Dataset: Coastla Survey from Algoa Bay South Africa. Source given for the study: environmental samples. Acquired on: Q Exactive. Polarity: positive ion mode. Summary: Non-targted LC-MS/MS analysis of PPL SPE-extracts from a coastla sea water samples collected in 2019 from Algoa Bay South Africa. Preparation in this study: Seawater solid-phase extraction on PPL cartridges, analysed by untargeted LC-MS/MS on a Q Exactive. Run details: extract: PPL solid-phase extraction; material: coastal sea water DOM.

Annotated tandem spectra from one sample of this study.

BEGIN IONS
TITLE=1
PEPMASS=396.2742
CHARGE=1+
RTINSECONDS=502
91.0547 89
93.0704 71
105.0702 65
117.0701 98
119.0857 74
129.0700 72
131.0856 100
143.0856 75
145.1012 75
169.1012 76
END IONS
Ion formula C22H38NO5+; adduct and structure open. (p = 1.00)

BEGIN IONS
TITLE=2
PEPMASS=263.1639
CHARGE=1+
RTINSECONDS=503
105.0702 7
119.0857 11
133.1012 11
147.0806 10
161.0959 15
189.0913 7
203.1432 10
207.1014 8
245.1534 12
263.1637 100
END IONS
Ion formula C16H23O3+; adduct and structure open. (p = 1.00)

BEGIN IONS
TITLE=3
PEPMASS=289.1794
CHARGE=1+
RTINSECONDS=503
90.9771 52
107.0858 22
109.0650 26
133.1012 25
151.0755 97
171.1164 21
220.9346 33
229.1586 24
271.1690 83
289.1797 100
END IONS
Ion formula C18H25O3+; adduct and structure open. (p = 1.00)

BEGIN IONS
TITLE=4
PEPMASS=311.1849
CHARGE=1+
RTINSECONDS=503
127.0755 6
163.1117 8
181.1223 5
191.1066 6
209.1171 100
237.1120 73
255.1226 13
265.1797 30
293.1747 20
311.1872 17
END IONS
Ion formula C17H27O5+; adduct and structure open. (p = 0.94)

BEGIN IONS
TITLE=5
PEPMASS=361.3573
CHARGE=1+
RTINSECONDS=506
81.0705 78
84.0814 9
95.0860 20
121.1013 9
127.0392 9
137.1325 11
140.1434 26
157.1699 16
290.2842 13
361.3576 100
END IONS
Likely formula C24H44N2 ([M+H]+, ion C24H45N2+). (p = 0.96).
Candidates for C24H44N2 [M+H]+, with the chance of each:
- CC(C)=CCCC(C)=CCCC(C)=CCN(CC=C(C)C)CCCCN (in silico): 0.21
- not listed: 0.79

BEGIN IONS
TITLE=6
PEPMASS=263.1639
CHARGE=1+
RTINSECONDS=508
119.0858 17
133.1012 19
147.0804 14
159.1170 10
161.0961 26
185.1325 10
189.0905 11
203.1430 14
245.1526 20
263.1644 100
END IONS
Ion formula C16H23O3+; adduct and structure open. (p = 1.00)

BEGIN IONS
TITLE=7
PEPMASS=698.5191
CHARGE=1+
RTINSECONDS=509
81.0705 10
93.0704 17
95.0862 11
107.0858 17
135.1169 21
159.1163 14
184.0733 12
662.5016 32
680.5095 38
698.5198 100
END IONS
Best formula C39H71NO9 as [M+H]+; not identified further.

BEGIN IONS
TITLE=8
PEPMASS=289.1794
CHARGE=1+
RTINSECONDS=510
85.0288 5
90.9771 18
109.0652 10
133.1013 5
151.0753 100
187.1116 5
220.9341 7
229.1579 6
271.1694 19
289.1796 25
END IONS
Ion formula C18H25O3+; adduct and structure open. (p = 1.00)

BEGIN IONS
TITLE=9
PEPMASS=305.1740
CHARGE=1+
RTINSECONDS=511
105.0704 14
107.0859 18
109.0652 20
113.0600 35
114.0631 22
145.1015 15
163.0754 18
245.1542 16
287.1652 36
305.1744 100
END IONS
Ion formula C18H25O4+; adduct and structure open. (p = 0.99)

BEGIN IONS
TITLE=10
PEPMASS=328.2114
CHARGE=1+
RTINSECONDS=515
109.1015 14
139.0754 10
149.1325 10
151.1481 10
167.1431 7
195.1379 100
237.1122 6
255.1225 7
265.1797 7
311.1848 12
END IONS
Ion formula C17H30NO5+; adduct and structure open. (p = 0.98)

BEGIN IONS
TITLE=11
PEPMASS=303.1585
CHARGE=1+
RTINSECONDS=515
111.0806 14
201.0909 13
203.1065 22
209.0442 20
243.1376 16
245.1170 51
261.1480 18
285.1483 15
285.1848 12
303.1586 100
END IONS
Ion formula C18H23O4+; adduct and structure open. (p = 1.00)

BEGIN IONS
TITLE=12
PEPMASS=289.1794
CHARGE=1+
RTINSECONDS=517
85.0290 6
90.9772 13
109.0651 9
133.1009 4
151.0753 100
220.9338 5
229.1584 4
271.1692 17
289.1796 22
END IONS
Ion formula C18H25O3+; adduct and structure open. (p = 1.00)

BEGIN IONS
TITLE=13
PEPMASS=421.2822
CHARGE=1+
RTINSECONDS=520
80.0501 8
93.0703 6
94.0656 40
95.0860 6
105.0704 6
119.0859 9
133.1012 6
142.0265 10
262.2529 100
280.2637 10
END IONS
Likely formula C20H41N2O5P ([M+H]+, ion C20H42N2O5P+). (p = 0.97).
Candidates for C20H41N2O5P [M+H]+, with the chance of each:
- CCCCCCCCCC=CCCC=CC(O)C(N)COP(=O)(O)OCCN (in silico): 0.16
- not listed: 0.84

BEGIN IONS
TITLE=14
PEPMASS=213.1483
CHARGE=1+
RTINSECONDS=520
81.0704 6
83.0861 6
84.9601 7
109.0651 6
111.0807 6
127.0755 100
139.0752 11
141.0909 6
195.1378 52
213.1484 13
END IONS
Ion formula C12H21O3+; adduct and structure open. (p = 1.00)

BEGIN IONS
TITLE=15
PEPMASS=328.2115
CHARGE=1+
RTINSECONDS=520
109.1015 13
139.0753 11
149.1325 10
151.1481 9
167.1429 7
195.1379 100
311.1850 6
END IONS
Ion formula C17H30NO5+; adduct and structure open. (p = 0.98)

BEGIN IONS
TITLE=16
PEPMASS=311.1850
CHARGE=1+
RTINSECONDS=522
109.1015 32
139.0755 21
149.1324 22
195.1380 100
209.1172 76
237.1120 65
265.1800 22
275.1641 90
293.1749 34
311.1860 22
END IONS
Ion formula C17H27O5+; adduct and structure open. (p = 0.98)

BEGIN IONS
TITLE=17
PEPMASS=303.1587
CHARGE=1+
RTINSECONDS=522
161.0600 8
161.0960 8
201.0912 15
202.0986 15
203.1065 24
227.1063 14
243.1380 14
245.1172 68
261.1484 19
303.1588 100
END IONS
Ion formula C18H23O4+; adduct and structure open. (p = 1.00)

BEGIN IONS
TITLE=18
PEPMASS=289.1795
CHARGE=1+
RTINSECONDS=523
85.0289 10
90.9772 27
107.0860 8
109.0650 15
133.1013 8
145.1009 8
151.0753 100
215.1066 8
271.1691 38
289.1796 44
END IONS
Ion formula C18H25O3+; adduct and structure open. (p = 1.00)

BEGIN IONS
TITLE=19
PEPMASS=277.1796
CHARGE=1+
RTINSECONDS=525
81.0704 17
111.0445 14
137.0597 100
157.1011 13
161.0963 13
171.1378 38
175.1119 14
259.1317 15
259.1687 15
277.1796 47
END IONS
Ion formula C17H25O3+; adduct and structure open. (p = 0.99)

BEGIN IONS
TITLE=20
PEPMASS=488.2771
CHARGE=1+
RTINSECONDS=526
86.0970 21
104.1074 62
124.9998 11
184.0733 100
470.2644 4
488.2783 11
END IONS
[M+H]+ of LPC 16:4, C24H42NO7P (rule-based lipid annotation).
